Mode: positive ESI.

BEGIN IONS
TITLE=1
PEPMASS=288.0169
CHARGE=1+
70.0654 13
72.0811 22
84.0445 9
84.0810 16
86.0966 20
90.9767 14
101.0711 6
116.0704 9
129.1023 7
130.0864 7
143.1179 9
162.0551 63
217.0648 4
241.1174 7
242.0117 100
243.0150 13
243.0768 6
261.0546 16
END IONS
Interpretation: Likely formula C10H9NO7S ([M+H]+, ion C10H10NO7S+). RT 64 s.
Chance of each structure for C10H9NO7S [M+H]+: 0.11 O=C(O)CC1C(=O)Nc2ccc(OS(=O)(=O)O)cc21 (in silico); 0.89 something else
Peak formulas, by exact mass: 84.0445 C4H6NO+; 162.0551 C9H8NO2+; 242.0117 C9H8NO5S+ (CH2O2 lost)

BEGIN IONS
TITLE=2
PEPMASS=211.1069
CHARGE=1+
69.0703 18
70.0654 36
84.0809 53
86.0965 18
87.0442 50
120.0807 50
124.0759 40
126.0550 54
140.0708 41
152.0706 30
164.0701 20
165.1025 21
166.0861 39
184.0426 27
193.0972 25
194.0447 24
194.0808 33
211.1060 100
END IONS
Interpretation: Unknown. RT 40 s.

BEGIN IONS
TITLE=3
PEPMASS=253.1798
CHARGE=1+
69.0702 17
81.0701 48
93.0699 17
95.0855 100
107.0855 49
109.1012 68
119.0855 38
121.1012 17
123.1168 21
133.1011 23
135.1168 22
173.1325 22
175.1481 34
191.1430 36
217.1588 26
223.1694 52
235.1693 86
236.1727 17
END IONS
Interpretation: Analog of b-Caryophyllene oxide (C=C1CCC2OC2(C)CCC2C1CC2(C)C); mass difference +31.9898, +O2. So [M+H]+ of C15H24O3. The scaffold is a hypothesis. RT 127 s.
Peak formulas, by exact mass: 69.0702 C5H9+; 81.0701 C6H9+; 93.0699 C7H9+; 95.0855 C7H11+; 107.0855 C8H11+; 109.1012 C8H13+; 119.0855 C9H11+; 121.1012 C9H13+; 123.1168 C9H15+; 133.1011 C10H13+; 135.1168 C10H15+; 175.1481 C13H19+ (C2H6O3 lost); 235.1693 C15H23O2+ (H2O lost)

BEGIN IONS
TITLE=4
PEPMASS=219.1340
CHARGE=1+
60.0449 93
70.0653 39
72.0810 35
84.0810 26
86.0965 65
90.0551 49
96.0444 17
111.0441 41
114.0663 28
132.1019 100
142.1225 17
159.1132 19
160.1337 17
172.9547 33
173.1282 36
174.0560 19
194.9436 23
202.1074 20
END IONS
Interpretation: Likely formula C9H18N2O4 ([M+H]+, ion C9H19N2O4+). Class: Carboxylic acids and derivatives. RT 44 s.
Peak formulas, by exact mass: 60.0449 C2H6NO+; 70.0653 C4H8N+; 72.0810 C4H10N+; 84.0810 C5H10N+; 86.0965 C5H12N+; 90.0551 C3H8NO2+; 96.0444 C5H6NO+; 111.0441 C6H7O2+; 132.1019 C6H14NO2+ (C3H5NO2 lost); 142.1225 C8H16NO+ (CH3NO3 lost); 159.1132 C7H15N2O2+ (C2H4O2 lost); 160.1337 C8H18NO2+ (CHNO2 lost); 173.1282 C8H17N2O2+ (CH2O2 lost); 202.1074 C9H16NO4+ (NH3 lost)

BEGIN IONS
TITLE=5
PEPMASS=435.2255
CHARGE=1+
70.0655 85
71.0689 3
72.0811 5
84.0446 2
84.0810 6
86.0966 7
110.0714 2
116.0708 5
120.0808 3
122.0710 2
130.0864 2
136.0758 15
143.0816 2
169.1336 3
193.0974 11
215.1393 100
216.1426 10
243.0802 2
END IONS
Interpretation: Likely formula C21H30N4O6 ([M+H]+, ion C21H31N4O6+). RT 114 s.
Chance of each structure for C21H30N4O6 [M+H]+: 0.21 CC(C)C(NC(=O)C1CCCN1C(=O)C(Cc1ccc(O)cc1)NC(=O)CN)C(=O)O (in silico); 0.79 something else
Peak formulas, by exact mass: 70.0655 C4H8N+; 72.0811 C4H10N+; 84.0810 C5H10N+; 86.0966 C5H12N+; 116.0708 C5H10NO2+; 136.0758 C8H10NO+; 193.0974 C10H13N2O2+; 215.1393 C10H19N2O3+

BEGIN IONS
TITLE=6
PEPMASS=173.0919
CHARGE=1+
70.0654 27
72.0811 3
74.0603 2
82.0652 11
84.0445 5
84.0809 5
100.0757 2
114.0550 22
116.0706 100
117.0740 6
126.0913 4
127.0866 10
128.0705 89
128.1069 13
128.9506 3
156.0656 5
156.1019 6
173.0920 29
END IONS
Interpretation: Composition C7H13N2O3+; not identified further. RT 20 s.
Peak formulas, by exact mass: 70.0654 C4H8N+; 82.0652 C5H8N+ (C2H5NO3 lost); 84.0445 C4H6NO+ (C3H7NO2 lost); 84.0809 C5H10N+ (C2H3NO3 lost); 114.0550 C5H8NO2+ (C2H5NO lost); 116.0706 C5H10NO2+ (C2H3NO lost); 127.0866 C6H11N2O+ (CH2O2 lost); 128.0705 C6H10NO2+ (CH3NO lost); 156.0656 C7H10NO3+ (NH3 lost); 173.0920 C7H13N2O3+ precursor

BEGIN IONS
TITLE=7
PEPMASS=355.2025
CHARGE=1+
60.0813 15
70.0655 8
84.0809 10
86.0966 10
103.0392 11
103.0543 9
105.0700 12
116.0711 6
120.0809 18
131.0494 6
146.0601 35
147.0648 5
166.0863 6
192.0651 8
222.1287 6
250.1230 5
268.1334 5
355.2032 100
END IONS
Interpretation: Likely formula C21H27N2O3 ([M]+, ion C21H27N2O3+). RT 153 s.
Chance of each structure for C21H27N2O3 [M]+: 0.22 C[N+](C)(C)C(Cc1ccccc1)C(=O)NC(Cc1ccccc1)C(=O)O (in silico); 0.78 something else
Peak formulas, by exact mass: 60.0813 C3H10N+; 70.0655 C4H8N+; 84.0809 C5H10N+; 86.0966 C5H12N+; 103.0392 C4H7O3+; 103.0543 C8H7+; 105.0700 C8H9+; 116.0711 C5H10NO2+; 120.0809 C8H10N+; 131.0494 C9H7O+; 146.0601 C9H8NO+; 166.0863 C9H12NO2+; 192.0651 C10H10NO3+; 222.1287 C16H16N+; 250.1230 C17H16NO+; 268.1334 C17H18NO2+ (C4H9NO lost); 355.2032 C21H27N2O3+ precursor

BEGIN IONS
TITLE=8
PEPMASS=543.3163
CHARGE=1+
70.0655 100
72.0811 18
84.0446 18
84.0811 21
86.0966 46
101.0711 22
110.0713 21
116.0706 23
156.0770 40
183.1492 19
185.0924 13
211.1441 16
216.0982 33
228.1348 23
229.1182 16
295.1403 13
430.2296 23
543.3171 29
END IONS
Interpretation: Likely formula C24H42N6O8 ([M+H]+, ion C24H43N6O8+). Class: Polypeptides. RT 109 s.
Peak formulas, by exact mass: 70.0655 C4H8N+; 72.0811 C4H10N+; 84.0446 C4H6NO+; 84.0811 C5H10N+; 86.0966 C5H12N+; 101.0711 C4H9N2O+; 110.0713 C5H8N3+; 116.0706 C5H10NO2+; 156.0770 C6H10N3O2+; 183.1492 C10H19N2O+; 185.0924 C8H13N2O3+; 211.1441 C11H19N2O2+; 216.0982 C8H14N3O4+; 228.1348 C10H18N3O3+; 430.2296 C18H32N5O7+; 543.3171 C24H43N6O8+ precursor

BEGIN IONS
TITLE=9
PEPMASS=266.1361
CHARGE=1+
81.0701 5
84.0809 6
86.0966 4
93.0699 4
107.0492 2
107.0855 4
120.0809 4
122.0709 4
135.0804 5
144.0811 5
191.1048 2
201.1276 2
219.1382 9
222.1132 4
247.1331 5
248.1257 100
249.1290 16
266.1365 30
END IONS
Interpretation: Likely formula C12H21NO4 ([M+Na]+, ion C12H21NNaO4+). Class: Carboxylic acids and derivatives. RT 145 s.
Peak formulas, by exact mass: 81.0701 C6H9+; 84.0809 C5H10N+; 107.0855 C8H11+; 120.0809 C8H10N+; 135.0804 C9H11O+; 144.0811 C10H10N+; 248.1257 C12H19NNaO3+ (H2O lost); 266.1365 C12H21NNaO4+ precursor

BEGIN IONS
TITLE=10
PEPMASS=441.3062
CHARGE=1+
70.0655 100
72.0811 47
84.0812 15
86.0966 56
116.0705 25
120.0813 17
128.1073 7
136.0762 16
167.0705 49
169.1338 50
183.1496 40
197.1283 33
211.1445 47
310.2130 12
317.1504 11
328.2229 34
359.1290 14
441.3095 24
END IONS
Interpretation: Likely formula C22H40N4O5 ([M+H]+, ion C22H41N4O5+). RT 164 s.
Peak formulas, by exact mass: 70.0655 C4H8N+; 72.0811 C4H10N+; 84.0812 C5H10N+; 86.0966 C5H12N+; 116.0705 C5H10NO2+; 120.0813 C8H10N+; 128.1073 C7H14NO+; 136.0762 C8H10NO+; 167.0705 C9H11O3+; 169.1338 C9H17N2O+; 183.1496 C10H19N2O+; 197.1283 C10H17N2O2+; 211.1445 C11H19N2O2+; 310.2130 C16H28N3O3+; 328.2229 C16H30N3O4+; 441.3095 C22H41N4O5+ precursor

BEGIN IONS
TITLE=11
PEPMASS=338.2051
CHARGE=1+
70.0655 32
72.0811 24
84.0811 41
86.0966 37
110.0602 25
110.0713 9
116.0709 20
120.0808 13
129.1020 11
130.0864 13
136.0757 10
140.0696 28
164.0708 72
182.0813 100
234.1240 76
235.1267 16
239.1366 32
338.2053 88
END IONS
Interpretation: Likely formula C15H29N3O4 ([M+Na]+, ion C15H29N3NaO4+). RT 97 s.
Chance of each structure for C15H29N3O4 [M+Na]+: 0.23 CC(C)C(N)C(=O)NC(C(=O)NC(C(=O)O)C(C)C)C(C)C; 0.77 something else
Peak formulas, by exact mass: 70.0655 C4H8N+; 72.0811 C4H10N+; 84.0811 C5H10N+; 86.0966 C5H12N+; 110.0602 C6H8NO+; 110.0713 C5H8N3+; 116.0709 C5H10NO2+; 120.0808 C8H10N+; 129.1020 C6H13N2O+; 130.0864 C6H12NO2+; 136.0757 C8H10NO+; 164.0708 C9H10NO2+; 182.0813 C9H12NO3+; 239.1366 C10H20N2NaO3+ (C5H9NO lost); 338.2053 C15H29N3NaO4+ precursor

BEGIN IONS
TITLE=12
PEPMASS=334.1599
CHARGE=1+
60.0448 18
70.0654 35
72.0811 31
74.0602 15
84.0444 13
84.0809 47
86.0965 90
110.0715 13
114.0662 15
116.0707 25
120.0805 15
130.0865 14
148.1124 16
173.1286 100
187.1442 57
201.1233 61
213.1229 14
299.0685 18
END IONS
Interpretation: Likely formula C13H23N3O7 ([M+H]+, ion C13H24N3O7+). RT 31 s.
Peak formulas, by exact mass: 60.0448 C2H6NO+; 70.0654 C4H8N+; 72.0811 C4H10N+; 74.0602 C3H8NO+; 84.0444 C4H6NO+; 84.0809 C5H10N+; 86.0965 C5H12N+; 110.0715 C5H8N3+; 114.0662 C4H8N3O+; 116.0707 C5H10NO2+; 120.0805 C8H10N+; 130.0865 C6H12NO2+; 148.1124 C10H14N+; 173.1286 C8H17N2O2+; 187.1442 C9H19N2O2+; 201.1233 C9H17N2O3+; 213.1229 C10H17N2O3+

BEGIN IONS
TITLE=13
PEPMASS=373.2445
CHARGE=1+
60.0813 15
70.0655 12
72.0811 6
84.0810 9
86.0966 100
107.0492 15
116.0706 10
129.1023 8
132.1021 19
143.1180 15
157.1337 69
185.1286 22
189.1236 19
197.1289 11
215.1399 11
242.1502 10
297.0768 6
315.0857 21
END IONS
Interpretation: Likely formula C17H32N4O5 ([M+H]+, ion C17H33N4O5+). RT 134 s.
Peak formulas, by exact mass: 60.0813 C3H10N+; 70.0655 C4H8N+; 72.0811 C4H10N+; 84.0810 C5H10N+; 86.0966 C5H12N+; 107.0492 C7H7O+; 116.0706 C5H10NO2+; 129.1023 C6H13N2O+; 132.1021 C6H14NO2+; 143.1180 C7H15N2O+; 157.1337 C8H17N2O+; 185.1286 C9H17N2O2+; 189.1236 C8H17N2O3+; 197.1289 C10H17N2O2+; 215.1399 C10H19N2O3+; 242.1502 C11H20N3O3+

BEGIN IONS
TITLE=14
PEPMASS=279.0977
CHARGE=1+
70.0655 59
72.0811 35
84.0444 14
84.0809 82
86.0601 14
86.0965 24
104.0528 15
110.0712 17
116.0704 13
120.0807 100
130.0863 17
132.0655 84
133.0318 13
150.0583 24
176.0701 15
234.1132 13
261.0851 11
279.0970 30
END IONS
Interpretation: Tentative composition C13H15N2O5+. This ion alone may not settle the call. RT 34 s.
Peak formulas, by exact mass: 70.0655 C4H8N+; 72.0811 C4H10N+; 84.0444 C4H6NO+; 84.0809 C5H10N+; 86.0601 C4H8NO+; 116.0704 C5H10NO2+; 120.0807 C8H10N+; 132.0655 C5H10NO3+; 176.0701 C10H10NO2+; 279.0970 C13H15N2O5+ precursor

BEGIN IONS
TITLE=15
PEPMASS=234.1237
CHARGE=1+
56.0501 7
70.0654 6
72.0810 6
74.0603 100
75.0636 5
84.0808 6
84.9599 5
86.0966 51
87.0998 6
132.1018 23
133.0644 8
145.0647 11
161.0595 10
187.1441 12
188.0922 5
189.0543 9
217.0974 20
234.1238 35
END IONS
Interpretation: Composition C12H16N3O2+; not identified further. RT 44 s.
Peak formulas, by exact mass: 56.0501 C3H6N+; 70.0654 C4H8N+; 72.0810 C4H10N+; 74.0603 C3H8NO+; 84.0808 C5H10N+; 86.0966 C5H12N+; 133.0644 C9H9O+; 145.0647 C10H9O+ (C2H7N3O lost); 161.0595 C10H9O2+ (C2H7N3 lost); 217.0974 C12H13N2O2+ (NH3 lost); 234.1238 C12H16N3O2+ precursor

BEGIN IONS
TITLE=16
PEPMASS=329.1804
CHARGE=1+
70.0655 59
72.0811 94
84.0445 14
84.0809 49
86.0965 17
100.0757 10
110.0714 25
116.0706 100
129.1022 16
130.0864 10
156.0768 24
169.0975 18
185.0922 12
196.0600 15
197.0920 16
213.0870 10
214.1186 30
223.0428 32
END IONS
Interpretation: Likely formula C14H24N4O5 ([M+H]+, ion C14H25N4O5+). RT 29 s.
Chance of each structure for C14H24N4O5 [M+H]+: 0.47 Val-Asn-Pro, CC(C)C(N)C(=O)NC(CC(N)=O)C(=O)N1CCCC1C(=O)O; 0.53 something else
Peak formulas, by exact mass: 70.0655 C4H8N+; 72.0811 C4H10N+; 84.0445 C4H6NO+; 84.0809 C5H10N+; 86.0965 C5H12N+; 100.0757 C5H10NO+; 110.0714 C5H8N3+; 116.0706 C5H10NO2+; 129.1022 C6H13N2O+; 130.0864 C6H12NO2+; 156.0768 C6H10N3O2+; 169.0975 C8H13N2O2+; 185.0922 C8H13N2O3+; 196.0600 C9H10NO4+; 197.0920 C9H13N2O3+; 213.0870 C9H13N2O4+; 214.1186 C9H16N3O3+

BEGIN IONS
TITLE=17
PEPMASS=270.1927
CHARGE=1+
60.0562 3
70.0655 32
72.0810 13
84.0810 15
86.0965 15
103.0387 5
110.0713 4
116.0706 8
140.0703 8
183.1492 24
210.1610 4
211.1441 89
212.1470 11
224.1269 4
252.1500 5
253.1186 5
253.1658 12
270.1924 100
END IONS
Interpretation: Likely formula C12H23N5O2 ([M+H]+, ion C12H24N5O2+). RT 61 s.
Chance of each structure for C12H23N5O2 [M+H]+: 0.36 cyclo(L-Leu-Arg), CC(C)CC1NC(=O)C(CCCNC(=N)N)NC1=O; 0.08 CCC(C)C1NC(=O)C(CCCNC(=N)N)NC1=O (in silico); 0.56 something else
Peak formulas, by exact mass: 70.0655 C4H8N+; 72.0810 C4H10N+; 84.0810 C5H10N+; 86.0965 C5H12N+; 110.0713 C5H8N3+; 116.0706 C5H10NO2+; 140.0703 C7H10NO2+; 183.1492 C10H19N2O+ (C2H5N3O lost); 210.1610 C11H20N3O+ (CH4N2O lost); 211.1441 C11H19N2O2+ (CH5N3 lost); 253.1658 C12H21N4O2+ (NH3 lost); 270.1924 C12H24N5O2+ precursor

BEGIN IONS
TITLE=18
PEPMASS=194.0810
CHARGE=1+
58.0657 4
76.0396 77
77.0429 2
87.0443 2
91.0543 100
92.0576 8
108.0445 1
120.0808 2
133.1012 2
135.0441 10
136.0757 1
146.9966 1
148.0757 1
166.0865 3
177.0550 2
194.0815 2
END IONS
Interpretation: Phenylacetylglycine, O=C(O)CNC(=O)Cc1ccccc1; C10H11NO3, [M+H]+. No standard was run. RT 109 s.
Chance of each structure for C10H11NO3 [M+H]+: 0.93 Phenylacetylglycine, O=C(O)CNC(=O)Cc1ccccc1; 0.07 something else
Peak formulas, by exact mass: 76.0396 C2H6NO2+; 91.0543 C7H7+ benzyl/tropylium; 135.0441 C8H7O2+ (C2H5NO lost); 194.0815 C10H12NO3+ precursor

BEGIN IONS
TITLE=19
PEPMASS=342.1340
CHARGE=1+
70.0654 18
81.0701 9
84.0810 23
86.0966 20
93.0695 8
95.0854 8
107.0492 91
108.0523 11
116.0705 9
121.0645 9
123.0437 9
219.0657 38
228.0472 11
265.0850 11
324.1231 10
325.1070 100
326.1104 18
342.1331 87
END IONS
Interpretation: Composition C19H20NO5+; not identified further. RT 161 s.
Peak formulas, by exact mass: 70.0654 C4H8N+; 81.0701 C6H9+; 84.0810 C5H10N+; 86.0966 C5H12N+; 93.0695 C7H9+; 95.0854 C7H11+; 107.0492 C7H7O+; 116.0705 C5H10NO2+; 121.0645 C8H9O+; 123.0437 C7H7O2+; 219.0657 C12H11O4+; 265.0850 C17H13O3+ (C2H7NO2 lost); 324.1231 C19H18NO4+ (H2O lost); 325.1070 C19H17O5+ (NH3 lost); 342.1331 C19H20NO5+ precursor

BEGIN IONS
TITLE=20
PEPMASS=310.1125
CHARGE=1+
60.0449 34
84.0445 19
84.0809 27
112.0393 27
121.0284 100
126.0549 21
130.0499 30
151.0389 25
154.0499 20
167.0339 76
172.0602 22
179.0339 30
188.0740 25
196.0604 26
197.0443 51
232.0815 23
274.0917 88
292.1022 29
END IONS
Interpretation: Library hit: N-acetylneuraminate; C11H19NO9; [M+H]+; CC(=O)NC1C(O)CC(O)(C(=O)O)OC1C(O)C(O)CO. Could also be Aceneuramic acid (CC(=O)NC(C(O)CC(=O)C(=O)O)C(O)C(O)C(O)CO). RT 19 s.
Peak formulas, by exact mass: 60.0449 C2H6NO+; 84.0445 C4H6NO+; 112.0393 C5H6NO2+; 121.0284 C7H5O2+; 126.0549 C6H8NO2+; 130.0499 C5H8NO3+; 151.0389 C8H7O3+; 154.0499 C7H8NO3+; 167.0339 C8H7O4+; 172.0602 C7H10NO4+; 179.0339 C9H7O4+; 196.0604 C9H10NO4+; 197.0443 C9H9O5+; 232.0815 C9H14NO6+ (C2H6O3 lost); 274.0917 C11H16NO7+ (2 H2O lost); 292.1022 C11H18NO8+ (H2O lost)

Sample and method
Source: Mus musculus
Instrument: Q Exactive
Preparation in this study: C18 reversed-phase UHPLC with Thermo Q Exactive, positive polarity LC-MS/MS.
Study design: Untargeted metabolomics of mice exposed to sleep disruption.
Strain: C57BL/6N
Treatment: sleep disruption (group not specified)
Method: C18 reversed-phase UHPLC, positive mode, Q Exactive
Title: ONR MouseStudy
